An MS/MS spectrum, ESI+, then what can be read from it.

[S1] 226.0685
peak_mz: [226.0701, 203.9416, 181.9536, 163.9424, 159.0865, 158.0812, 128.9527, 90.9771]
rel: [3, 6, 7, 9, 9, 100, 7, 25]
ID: The ion is C8H13NNaO5+. This ion alone may not settle the call. (p = 0.91). Observed at 49 s.
Annotated peaks: m/z 158.0812 C7H12NO3+; m/z 226.0701 C8H13NNaO5+ precursor

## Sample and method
Mass spectrometer: Q-Exactive
Method: Q-Exactive LC-MS/MS
Run type: pooled QC
Study: 3D-Maize I
